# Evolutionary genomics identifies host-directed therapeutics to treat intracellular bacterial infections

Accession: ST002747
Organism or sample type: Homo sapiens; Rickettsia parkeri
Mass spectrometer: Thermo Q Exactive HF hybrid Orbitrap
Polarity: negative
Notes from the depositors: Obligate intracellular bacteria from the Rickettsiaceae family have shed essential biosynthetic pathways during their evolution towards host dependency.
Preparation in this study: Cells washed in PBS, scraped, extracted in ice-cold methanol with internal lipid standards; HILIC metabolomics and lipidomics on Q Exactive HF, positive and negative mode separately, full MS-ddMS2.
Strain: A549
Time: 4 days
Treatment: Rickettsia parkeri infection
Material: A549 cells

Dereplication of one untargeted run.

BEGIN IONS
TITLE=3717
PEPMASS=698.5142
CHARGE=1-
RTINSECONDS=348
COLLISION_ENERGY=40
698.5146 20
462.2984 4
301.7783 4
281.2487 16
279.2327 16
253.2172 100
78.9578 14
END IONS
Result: Lipid PE O-34:3 (C39H74NO7P, [M-H]-); chains and positions are not fixed. Estimated probability 0.95.
Annotated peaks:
- 698.5146 C39H73NO7P- (precursor)
- 462.2984 C23H45NO6P-
- 281.2487 C18H33O2-
- 279.2327 C18H31O2-
- 253.2172 C16H29O2-

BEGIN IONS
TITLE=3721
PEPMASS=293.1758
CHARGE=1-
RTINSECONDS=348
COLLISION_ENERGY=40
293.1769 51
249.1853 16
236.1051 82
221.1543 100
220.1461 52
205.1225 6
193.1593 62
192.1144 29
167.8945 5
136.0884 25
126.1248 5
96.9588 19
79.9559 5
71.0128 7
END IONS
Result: Formula only (level 4): ion C17H25O4-; adduct uncertain.
Annotated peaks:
- 293.1769 C17H25O4- (precursor)
- 249.1853 C16H25O2- (CO2 lost)
- 236.1051 C13H16O4-•
- 221.1543 C14H21O2- (C3H4O2 lost)
- 220.1461 C14H20O2-•
- 205.1225 C13H17O2- (C4H8O2 lost)
- 193.1593 C13H21O-
- 192.1144 C12H16O2-•
- 136.0884 C9H12O-•

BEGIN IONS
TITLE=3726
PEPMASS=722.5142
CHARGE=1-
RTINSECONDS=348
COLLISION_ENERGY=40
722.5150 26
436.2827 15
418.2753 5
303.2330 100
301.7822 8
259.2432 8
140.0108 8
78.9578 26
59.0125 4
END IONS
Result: Composition C41H73NO7P-; not identified further. Estimated probability 1.00.
Annotated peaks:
- 722.5150 C41H73NO7P- (precursor)
- 436.2827 C21H43NO6P-
- 303.2330 C20H31O2-
- 259.2432 C19H31-
- 140.0108 C2H7NO4P-

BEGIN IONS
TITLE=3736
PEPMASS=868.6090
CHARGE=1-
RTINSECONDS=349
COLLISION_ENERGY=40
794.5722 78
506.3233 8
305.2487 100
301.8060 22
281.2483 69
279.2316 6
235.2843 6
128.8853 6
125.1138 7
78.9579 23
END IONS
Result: Level 3: PC 18:1_20:3 | C46H84NO8P | [M+CH3COO]-.
Annotated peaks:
- 506.3233 C25H49NO7P-
- 305.2487 C20H33O2-
- 281.2483 C18H33O2-

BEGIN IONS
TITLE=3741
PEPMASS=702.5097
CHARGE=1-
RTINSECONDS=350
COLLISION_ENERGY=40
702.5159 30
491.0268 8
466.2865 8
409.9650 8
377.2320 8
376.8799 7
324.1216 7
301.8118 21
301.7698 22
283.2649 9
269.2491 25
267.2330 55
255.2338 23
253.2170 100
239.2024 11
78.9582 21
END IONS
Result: C38H73NO8P-; most likely C38H74NO8P as [M-H]-. No structure assigned. Estimated probability 0.96.
Annotated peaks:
- 377.2320 C22H33O5-
- 324.1216 C12H23NO7P-
- 283.2649 C18H35O2-
- 269.2491 C17H33O2-
- 267.2330 C17H31O2-
- 253.2170 C16H29O2-
- 239.2024 C15H27O2-
- 78.9582 O3P-

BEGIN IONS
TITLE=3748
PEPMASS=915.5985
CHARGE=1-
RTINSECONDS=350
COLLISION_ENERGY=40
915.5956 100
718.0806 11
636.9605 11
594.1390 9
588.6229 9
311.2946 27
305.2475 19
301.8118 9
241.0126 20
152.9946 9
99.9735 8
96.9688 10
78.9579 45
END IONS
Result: Head-group and chain ions give phosphatidylinositol: PI 20:0_20:3, C49H89O13P, [M-H]-.
Annotated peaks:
- 915.5956 C49H88O13P- (precursor)
- 311.2946 C20H39O2-
- 305.2475 C20H33O2-
- 241.0126 C6H10O8P-
- 96.9688 H2O4P-

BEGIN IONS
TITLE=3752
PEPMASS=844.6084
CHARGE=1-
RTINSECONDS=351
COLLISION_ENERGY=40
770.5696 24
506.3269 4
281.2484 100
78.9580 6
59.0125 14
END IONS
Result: Fragments are those of a phosphatidylcholine. Mass fits PC 18:1_18:1, C44H84NO8P, as [M+CH3COO]-. Chain lengths come from the fragments; sn-positions and double-bond positions are open.
Annotated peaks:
- 770.5696 C43H81NO8P- (C3H6O2 lost)
- 281.2484 C18H33O2-
- 78.9580 O3P-

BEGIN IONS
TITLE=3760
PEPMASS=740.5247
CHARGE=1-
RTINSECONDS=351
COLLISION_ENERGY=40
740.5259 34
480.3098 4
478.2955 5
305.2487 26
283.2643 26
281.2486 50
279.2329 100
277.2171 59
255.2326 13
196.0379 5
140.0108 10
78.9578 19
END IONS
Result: Lipid: PE 36:3 (C41H76NO8P, [M-H]-).
Annotated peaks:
- 740.5259 C41H75NO8P- (precursor)
- 480.3098 C23H47NO7P-
- 305.2487 C20H33O2-
- 283.2643 C18H35O2-
- 281.2486 C18H33O2-
- 279.2329 C18H31O2-
- 277.2171 C18H29O2-
- 255.2326 C16H31O2-
- 196.0379 C5H11NO5P-
- 140.0108 C2H7NO4P-

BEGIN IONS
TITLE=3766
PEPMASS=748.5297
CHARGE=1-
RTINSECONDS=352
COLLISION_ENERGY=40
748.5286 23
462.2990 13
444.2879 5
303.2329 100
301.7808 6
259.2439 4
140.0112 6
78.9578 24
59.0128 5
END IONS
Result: C43H75NO7P-; most likely C43H76NO7P as [M-H]-. No structure assigned. Estimated probability 0.99.
Annotated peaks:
- 748.5286 C43H75NO7P- (precursor)
- 462.2990 C23H45NO6P-
- 444.2879 C23H43NO5P-
- 303.2329 C20H31O2-
- 140.0112 C2H7NO4P-

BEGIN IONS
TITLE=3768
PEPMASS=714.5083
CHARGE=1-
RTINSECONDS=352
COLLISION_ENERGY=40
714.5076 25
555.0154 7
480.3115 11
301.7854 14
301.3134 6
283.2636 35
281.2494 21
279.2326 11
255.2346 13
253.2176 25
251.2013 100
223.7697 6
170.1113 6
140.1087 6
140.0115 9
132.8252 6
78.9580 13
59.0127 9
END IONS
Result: Lipid: PE 34:2 (C39H74NO8P, [M-H]-). Only the total of carbons and double bonds is known.
Annotated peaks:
- 714.5076 C39H73NO8P- (precursor)
- 283.2636 C18H35O2-
- 279.2326 C18H31O2-
- 253.2176 C16H29O2-
- 251.2013 C16H27O2-
- 140.1087 C8H14NO-
- 140.0115 C2H7NO4P-
- 78.9580 O3P-

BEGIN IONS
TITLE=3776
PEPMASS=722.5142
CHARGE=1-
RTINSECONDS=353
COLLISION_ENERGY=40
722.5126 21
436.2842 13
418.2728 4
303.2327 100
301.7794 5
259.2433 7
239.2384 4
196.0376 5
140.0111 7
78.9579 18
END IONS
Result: C41H73NO7P-; most likely C41H74NO7P as [M-H]-. No structure assigned. Estimated probability 0.99.
Annotated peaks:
- 722.5126 C41H73NO7P- (precursor)
- 436.2842 C21H43NO6P-
- 418.2728 C21H41NO5P-
- 303.2327 C20H31O2-
- 259.2433 C19H31-
- 239.2384 C16H31O-
- 196.0376 C5H11NO5P-
- 140.0111 C2H7NO4P-

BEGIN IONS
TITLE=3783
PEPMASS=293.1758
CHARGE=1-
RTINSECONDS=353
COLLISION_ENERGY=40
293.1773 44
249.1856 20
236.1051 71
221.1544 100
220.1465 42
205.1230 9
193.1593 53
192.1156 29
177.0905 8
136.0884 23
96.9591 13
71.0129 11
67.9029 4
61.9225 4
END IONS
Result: Formula only (level 4): ion C17H25O4-; adduct uncertain.
Annotated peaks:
- 293.1773 C17H25O4- (precursor)
- 249.1856 C16H25O2- (CO2 lost)
- 236.1051 C13H16O4-•
- 221.1544 C14H21O2- (C3H4O2 lost)
- 220.1465 C14H20O2-•
- 205.1230 C13H17O2- (C4H8O2 lost)
- 193.1593 C13H21O-
- 192.1156 C12H16O2-•
- 136.0884 C9H12O-•
- 71.0129 C3H3O2-

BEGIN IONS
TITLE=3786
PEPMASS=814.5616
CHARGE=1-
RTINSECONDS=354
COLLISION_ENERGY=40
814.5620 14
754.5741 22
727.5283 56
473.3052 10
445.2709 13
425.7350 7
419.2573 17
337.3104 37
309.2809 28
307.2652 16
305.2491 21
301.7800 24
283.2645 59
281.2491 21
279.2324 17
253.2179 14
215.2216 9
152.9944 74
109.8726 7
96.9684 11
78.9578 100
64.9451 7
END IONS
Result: phosphatidylserine; PS 38:2; C44H82NO10P; [M-H]-.
Annotated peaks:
- 814.5620 C44H81NO10P- (precursor)
- 727.5283 C41H76O8P- (C3H5NO2 lost)
- 445.2709 C23H42O6P-
- 419.2573 C21H40O6P-
- 337.3104 C22H41O2-
- 305.2491 C20H33O2-
- 283.2645 C18H35O2-
- 281.2491 C18H33O2-
- 279.2324 C18H31O2-
- 253.2179 C16H29O2-

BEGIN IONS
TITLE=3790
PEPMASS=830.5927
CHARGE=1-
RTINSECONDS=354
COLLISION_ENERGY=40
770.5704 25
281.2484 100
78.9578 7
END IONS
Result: Lipid: PC 18:1_18:1 (C44H84NO8P, [M+HCOO]-). Double-bond positions are not determined.
Annotated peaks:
- 770.5704 C43H81NO8P- (C2H4O2 lost)
- 281.2484 C18H33O2-

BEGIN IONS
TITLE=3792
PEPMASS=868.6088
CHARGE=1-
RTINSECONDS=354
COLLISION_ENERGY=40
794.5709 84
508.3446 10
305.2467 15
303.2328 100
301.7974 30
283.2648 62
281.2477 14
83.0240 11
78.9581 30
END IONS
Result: [M+CH3COO]- of PC 18:0_20:4, C46H84NO8P (rule-based lipid annotation).
Annotated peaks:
- 794.5709 C45H81NO8P- (C3H6O2 lost)
- 303.2328 C20H31O2-
- 283.2648 C18H35O2-
- 281.2477 C18H33O2-
- 78.9581 O3P-

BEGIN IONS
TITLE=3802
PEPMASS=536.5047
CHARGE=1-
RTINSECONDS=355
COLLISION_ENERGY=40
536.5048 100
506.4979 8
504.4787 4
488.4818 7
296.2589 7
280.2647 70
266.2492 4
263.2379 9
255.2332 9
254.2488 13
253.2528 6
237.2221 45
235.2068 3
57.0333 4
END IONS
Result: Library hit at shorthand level: Cer 34:1;O2 | C34H67NO3 | [M-H]-.
Annotated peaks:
- 536.5048 C34H66NO3- (precursor)
- 504.4787 C33H62NO2- (CH4O lost)
- 488.4818 C33H62NO- (CH4O2 lost)
- 296.2589 C18H34NO2-
- 280.2647 C18H34NO-
- 263.2379 C18H31O-
- 255.2332 C16H31O2-
- 254.2488 C16H32NO-
- 237.2221 C16H29O-

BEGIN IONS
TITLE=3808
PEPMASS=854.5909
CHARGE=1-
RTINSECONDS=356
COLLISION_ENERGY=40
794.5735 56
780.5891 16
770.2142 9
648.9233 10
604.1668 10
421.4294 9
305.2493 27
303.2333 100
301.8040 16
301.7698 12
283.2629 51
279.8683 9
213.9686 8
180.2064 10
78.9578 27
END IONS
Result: phosphatidylcholine; PC 18:0_20:4; C46H84NO8P; [M+HCOO]-.
Annotated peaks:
- 780.5891 C45H83NO7P- (C2H2O3 lost)
- 305.2493 C20H33O2-
- 303.2333 C20H31O2-

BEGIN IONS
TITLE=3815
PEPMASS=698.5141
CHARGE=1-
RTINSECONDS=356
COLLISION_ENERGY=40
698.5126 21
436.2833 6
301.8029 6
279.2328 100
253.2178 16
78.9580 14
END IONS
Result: C39H73NO7P-; most likely C39H74NO7P as [M-H]-. No structure assigned. Likely class: Glycerophospholipids. Estimated probability 0.97.
Annotated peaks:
- 698.5126 C39H73NO7P- (precursor)
- 436.2833 C21H43NO6P-
- 279.2328 C18H31O2-
- 253.2178 C16H29O2-
